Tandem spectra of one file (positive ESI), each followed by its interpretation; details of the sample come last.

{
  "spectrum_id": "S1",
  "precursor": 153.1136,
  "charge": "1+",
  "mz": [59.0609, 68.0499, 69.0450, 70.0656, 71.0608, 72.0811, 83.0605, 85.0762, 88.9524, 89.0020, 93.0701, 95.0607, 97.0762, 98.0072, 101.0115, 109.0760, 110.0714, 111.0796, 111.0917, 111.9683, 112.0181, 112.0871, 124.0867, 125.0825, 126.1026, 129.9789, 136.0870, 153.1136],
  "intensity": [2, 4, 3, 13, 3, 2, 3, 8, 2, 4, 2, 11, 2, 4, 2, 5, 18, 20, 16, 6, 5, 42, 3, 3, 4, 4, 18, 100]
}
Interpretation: Ion formula C7H13N4+; adduct and structure open. RT 9.3 min.
Annotated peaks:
59.0609 C2H7N2+
68.0499 C4H6N+
69.0450 C3H5N2+
70.0656 C4H8N+
71.0608 C3H7N2+
72.0811 C4H10N+
83.0605 C4H7N2+
85.0762 C4H9N2+
95.0607 C5H7N2+
97.0762 C5H9N2+
109.0760 C6H9N2+
110.0714 C5H8N3+
111.0917 C6H11N2+
112.0871 C5H10N3+
124.0867 C6H10N3+
125.0825 C5H9N4+
126.1026 C6H12N3+
136.0870 C7H10N3+
153.1136 C7H13N4+ (precursor)

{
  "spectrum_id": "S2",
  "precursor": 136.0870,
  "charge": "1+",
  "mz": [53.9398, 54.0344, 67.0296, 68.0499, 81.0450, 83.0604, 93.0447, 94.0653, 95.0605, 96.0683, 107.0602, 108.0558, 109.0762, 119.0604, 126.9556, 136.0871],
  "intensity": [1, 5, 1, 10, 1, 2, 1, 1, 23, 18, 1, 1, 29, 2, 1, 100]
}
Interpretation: Ion formula C7H10N3+; adduct and structure open. RT 9.0 min.
Annotated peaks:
54.0344 C3H4N+
67.0296 C3H3N2+
68.0499 C4H6N+
83.0604 C4H7N2+
93.0447 C5H5N2+
94.0653 C6H8N+
95.0605 C5H7N2+
108.0558 C5H6N3+
109.0762 C6H9N2+
119.0604 C7H7N2+
136.0871 C7H10N3+ (precursor)

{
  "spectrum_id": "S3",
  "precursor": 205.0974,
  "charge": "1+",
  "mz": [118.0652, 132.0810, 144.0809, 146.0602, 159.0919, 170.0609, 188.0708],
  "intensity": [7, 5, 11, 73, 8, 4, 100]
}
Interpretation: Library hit: Tryptophan; C11H12N2O2; [M+H]+; NC(Cc1c[nH]c2ccccc12)C(=O)O. The spectrum does not separate it from O=C(O)CNCc1c[nH]c2ccccc12. Compound class: Organoheterocyclic compounds / Indoles and derivatives. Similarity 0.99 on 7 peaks. RT 3.6 min.
Annotated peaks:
118.0652 C8H8N+
132.0810 C9H10N+
144.0809 C10H10N+
146.0602 C9H8NO+
159.0919 C10H11N2+
170.0609 C11H8NO+
188.0708 C11H10NO2+

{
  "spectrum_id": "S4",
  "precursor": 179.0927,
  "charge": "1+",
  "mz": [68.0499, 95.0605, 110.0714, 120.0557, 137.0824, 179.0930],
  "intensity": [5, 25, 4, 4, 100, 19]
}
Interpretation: Ion formula C8H11N4O+; adduct and structure open. RT 9.5 min.
Annotated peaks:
68.0499 C4H6N+
95.0605 C5H7N2+
120.0557 C6H6N3+
137.0824 C6H9N4+
179.0930 C8H11N4O+ (precursor)

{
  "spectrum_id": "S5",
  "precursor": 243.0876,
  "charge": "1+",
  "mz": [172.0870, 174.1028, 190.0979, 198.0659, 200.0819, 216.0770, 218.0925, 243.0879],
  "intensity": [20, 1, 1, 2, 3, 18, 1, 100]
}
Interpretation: C12H10N4O2, seen as [M+H]+. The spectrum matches lumichrome, Cc1cc2nc3nc(O)nc(O)c3nc2cc1C (MSI level 2). Compound class: Organoheterocyclic compounds / Pteridines and derivatives. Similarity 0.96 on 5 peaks. RT 3.2 min.
Annotated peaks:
172.0870 C10H10N3+
198.0659 C11H8N3O+
200.0819 C11H10N3O+
216.0770 C11H10N3O2+
243.0879 C12H11N4O2+ (precursor)

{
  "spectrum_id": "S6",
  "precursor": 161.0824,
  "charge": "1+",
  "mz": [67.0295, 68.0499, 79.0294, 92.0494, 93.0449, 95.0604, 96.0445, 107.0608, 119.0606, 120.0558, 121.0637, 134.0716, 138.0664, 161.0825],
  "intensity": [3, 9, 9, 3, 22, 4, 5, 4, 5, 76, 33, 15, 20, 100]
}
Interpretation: Ion formula C8H9N4+; adduct and structure open. RT 9.4 min.
Annotated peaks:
68.0499 C4H6N+
79.0294 C4H3N2+
93.0449 C5H5N2+
95.0604 C5H7N2+
107.0608 C6H7N2+
119.0606 C7H7N2+
120.0558 C6H6N3+
121.0637 C6H7N3+•
134.0716 C7H8N3+
161.0825 C8H9N4+ (precursor)

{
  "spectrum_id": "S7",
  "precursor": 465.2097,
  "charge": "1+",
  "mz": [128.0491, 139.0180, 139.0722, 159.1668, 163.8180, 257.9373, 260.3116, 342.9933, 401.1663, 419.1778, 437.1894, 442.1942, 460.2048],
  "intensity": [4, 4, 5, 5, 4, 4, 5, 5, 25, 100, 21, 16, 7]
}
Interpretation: Not annotated. RT 6.5 min.

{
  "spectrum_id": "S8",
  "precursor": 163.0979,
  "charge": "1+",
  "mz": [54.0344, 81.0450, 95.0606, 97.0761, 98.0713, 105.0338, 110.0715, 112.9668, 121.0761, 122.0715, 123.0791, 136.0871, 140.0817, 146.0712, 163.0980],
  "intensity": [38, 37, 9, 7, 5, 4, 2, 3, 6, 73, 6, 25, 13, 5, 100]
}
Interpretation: Ion formula C8H11N4+; adduct and structure open. RT 9.0 min.
Annotated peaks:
54.0344 C3H4N+
81.0450 C4H5N2+
95.0606 C5H7N2+
97.0761 C5H9N2+
98.0713 C4H8N3+
121.0761 C7H9N2+
122.0715 C6H8N3+
136.0871 C7H10N3+
146.0712 C8H8N3+
163.0980 C8H11N4+ (precursor)

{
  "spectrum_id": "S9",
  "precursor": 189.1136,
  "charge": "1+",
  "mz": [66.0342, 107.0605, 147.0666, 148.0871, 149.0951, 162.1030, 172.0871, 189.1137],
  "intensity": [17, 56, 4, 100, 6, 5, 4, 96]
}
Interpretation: Ion formula C10H13N4+; adduct and structure open. RT 9.6 min.
Annotated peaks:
66.0342 C4H4N+
107.0605 C6H7N2+
147.0666 C7H7N4+
148.0871 C8H10N3+
162.1030 C9H12N3+
189.1137 C10H13N4+ (precursor)

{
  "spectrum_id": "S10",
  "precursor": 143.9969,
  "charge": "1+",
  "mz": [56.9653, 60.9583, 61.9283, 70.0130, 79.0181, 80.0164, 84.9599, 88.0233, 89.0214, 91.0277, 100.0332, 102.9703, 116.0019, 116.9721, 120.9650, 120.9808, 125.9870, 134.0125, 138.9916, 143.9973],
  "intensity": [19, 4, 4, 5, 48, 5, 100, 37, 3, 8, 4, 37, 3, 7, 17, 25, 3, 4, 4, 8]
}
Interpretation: Not annotated. RT 7.0 min.

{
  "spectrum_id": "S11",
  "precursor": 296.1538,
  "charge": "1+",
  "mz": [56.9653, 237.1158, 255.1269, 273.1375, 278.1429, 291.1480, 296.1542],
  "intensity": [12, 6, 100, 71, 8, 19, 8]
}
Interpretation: No annotation. RT 4.9 min.

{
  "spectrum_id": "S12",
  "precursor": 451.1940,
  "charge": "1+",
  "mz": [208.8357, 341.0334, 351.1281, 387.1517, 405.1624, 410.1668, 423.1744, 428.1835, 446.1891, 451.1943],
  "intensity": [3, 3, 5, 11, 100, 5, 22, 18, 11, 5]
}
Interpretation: Unknown. RT 6.0 min.

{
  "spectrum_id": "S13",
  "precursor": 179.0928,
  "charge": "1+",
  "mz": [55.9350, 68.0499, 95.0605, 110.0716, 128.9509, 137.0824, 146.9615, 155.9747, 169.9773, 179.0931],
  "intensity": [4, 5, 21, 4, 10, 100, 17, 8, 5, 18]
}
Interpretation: Ion formula C8H11N4O+; adduct and structure open. RT 9.2 min.
Annotated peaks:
68.0499 C4H6N+
95.0605 C5H7N2+
137.0824 C6H9N4+
179.0931 C8H11N4O+ (precursor)

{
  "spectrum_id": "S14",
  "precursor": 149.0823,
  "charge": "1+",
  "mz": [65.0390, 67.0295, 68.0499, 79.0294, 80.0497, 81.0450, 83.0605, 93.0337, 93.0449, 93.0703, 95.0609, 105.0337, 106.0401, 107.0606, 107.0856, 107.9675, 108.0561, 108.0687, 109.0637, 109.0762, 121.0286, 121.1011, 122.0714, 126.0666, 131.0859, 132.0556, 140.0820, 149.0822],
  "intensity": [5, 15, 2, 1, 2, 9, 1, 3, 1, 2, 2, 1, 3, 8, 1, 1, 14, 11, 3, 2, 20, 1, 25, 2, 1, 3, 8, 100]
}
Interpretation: Ion formula C7H9N4+; adduct and structure open. RT 9.1 min.
Annotated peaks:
65.0390 C5H5+
67.0295 C3H3N2+
68.0499 C4H6N+
80.0497 C5H6N+
81.0450 C4H5N2+
83.0605 C4H7N2+
93.0449 C5H5N2+
95.0609 C5H7N2+
106.0401 C5H4N3+
107.0606 C6H7N2+
108.0561 C5H6N3+
108.0687 C6H8N2+•
109.0637 C5H7N3+•
109.0762 C6H9N2+
122.0714 C6H8N3+
132.0556 C7H6N3+
149.0822 C7H9N4+ (precursor)

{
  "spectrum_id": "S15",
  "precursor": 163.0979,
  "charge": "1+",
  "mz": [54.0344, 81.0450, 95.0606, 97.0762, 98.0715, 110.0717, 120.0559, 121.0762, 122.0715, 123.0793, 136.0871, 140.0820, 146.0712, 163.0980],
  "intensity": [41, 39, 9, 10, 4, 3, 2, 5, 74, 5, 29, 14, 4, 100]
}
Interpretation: Ion formula C8H11N4+; adduct and structure open. RT 9.3 min.
Annotated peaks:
54.0344 C3H4N+
81.0450 C4H5N2+
95.0606 C5H7N2+
97.0762 C5H9N2+
98.0715 C4H8N3+
110.0717 C5H8N3+
121.0762 C7H9N2+
122.0715 C6H8N3+
136.0871 C7H10N3+
146.0712 C8H8N3+
163.0980 C8H11N4+ (precursor)

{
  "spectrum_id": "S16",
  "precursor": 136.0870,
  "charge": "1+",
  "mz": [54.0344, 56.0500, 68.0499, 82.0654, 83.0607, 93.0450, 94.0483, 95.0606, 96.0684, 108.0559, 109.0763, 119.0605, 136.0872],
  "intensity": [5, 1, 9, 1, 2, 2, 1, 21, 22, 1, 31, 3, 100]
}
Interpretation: Ion formula C7H10N3+; adduct and structure open. RT 9.3 min.
Annotated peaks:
54.0344 C3H4N+
68.0499 C4H6N+
83.0607 C4H7N2+
93.0450 C5H5N2+
95.0606 C5H7N2+
109.0763 C6H9N2+
119.0605 C7H7N2+
136.0872 C7H10N3+ (precursor)

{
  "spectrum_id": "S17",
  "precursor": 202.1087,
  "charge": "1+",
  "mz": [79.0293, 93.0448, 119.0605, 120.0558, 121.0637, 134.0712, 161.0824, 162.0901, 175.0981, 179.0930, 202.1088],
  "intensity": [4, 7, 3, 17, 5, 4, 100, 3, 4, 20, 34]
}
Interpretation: Ion formula C10H12N5+; adduct and structure open. RT 9.7 min.
Annotated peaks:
93.0448 C5H5N2+
120.0558 C6H6N3+
134.0712 C7H8N3+
161.0824 C8H9N4+
175.0981 C9H11N4+
202.1088 C10H12N5+ (precursor)

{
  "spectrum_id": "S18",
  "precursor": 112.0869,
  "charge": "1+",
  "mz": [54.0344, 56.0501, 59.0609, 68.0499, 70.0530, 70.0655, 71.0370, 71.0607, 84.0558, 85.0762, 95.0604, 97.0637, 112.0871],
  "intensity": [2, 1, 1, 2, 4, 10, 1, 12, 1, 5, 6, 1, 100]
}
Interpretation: Ion formula C5H10N3+; adduct and structure open. RT 9.7 min.
Annotated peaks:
54.0344 C3H4N+
56.0501 C3H6N+
59.0609 C2H7N2+
68.0499 C4H6N+
70.0655 C4H8N+
71.0607 C3H7N2+
84.0558 C3H6N3+
85.0762 C4H9N2+
95.0604 C5H7N2+
112.0871 C5H10N3+ (precursor)

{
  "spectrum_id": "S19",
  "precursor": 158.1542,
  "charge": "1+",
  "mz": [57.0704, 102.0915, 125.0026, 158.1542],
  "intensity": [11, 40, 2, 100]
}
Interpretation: Likely formula C9H19NO ([M+H]+, ion C9H20NO+). RT 4.6 min.
Annotated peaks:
57.0704 C4H9+
102.0915 C5H12NO+
158.1542 C9H20NO+ (precursor)

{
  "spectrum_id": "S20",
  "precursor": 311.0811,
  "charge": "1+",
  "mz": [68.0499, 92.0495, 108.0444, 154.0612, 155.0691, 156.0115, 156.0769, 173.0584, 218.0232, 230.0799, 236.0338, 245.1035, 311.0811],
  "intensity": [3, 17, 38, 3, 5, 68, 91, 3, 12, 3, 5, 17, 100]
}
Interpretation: Putatively Sulfadimethoxine (C12H14N4O4S, [M+H]+): COc1cc(NS(=O)(=O)c2ccc(N)cc2)nc(OC)n1 Alternative with the same formula: Sulfadoxine (COc1ncnc(NS(=O)(=O)c2ccc(N)cc2)c1OC). Class: Benzenoids > Benzene and substituted derivatives. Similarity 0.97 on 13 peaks. RT 3.6 min.
Annotated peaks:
92.0495 C6H6N+
108.0444 C6H6NO+
154.0612 C6H8N3O2+
156.0115 C6H6NO2S+
156.0769 C6H10N3O2+
218.0232 C6H8N3O4S+
245.1035 C12H13N4O2+
311.0811 C12H15N4O4S+ (precursor)

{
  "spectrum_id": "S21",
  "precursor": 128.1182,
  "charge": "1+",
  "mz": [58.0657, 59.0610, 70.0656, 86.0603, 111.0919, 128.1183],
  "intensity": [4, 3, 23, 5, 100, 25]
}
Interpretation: Ion formula C6H14N3+; adduct and structure open. RT 9.3 min.
Candidates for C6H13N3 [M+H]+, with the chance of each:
(2-methyl-1,4,5,6-tetrahydropyrimidin-6-yl)methanamine, CC1=NCCC(CN)N1, p=0.12
3-(3-aminopropylamino)propanenitrile, N#CCCNCCCN, p=0.06
none of these, p=0.82
Annotated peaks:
58.0657 C3H8N+
70.0656 C4H8N+
111.0919 C6H11N2+
128.1183 C6H14N3+ (precursor)

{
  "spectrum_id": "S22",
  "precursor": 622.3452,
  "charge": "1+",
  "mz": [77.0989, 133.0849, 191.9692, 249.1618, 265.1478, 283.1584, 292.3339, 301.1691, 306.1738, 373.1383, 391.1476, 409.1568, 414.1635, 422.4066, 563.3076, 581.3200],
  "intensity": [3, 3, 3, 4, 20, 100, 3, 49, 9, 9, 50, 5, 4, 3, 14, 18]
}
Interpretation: Not annotated. RT 5.7 min.

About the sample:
Study organism: Bacteria
Instrument: Q Exactive
Study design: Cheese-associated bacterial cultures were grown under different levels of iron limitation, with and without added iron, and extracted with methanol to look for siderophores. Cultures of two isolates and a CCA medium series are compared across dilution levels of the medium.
This injection: strain: JB232
Title: Cheese culture extracts 20190516
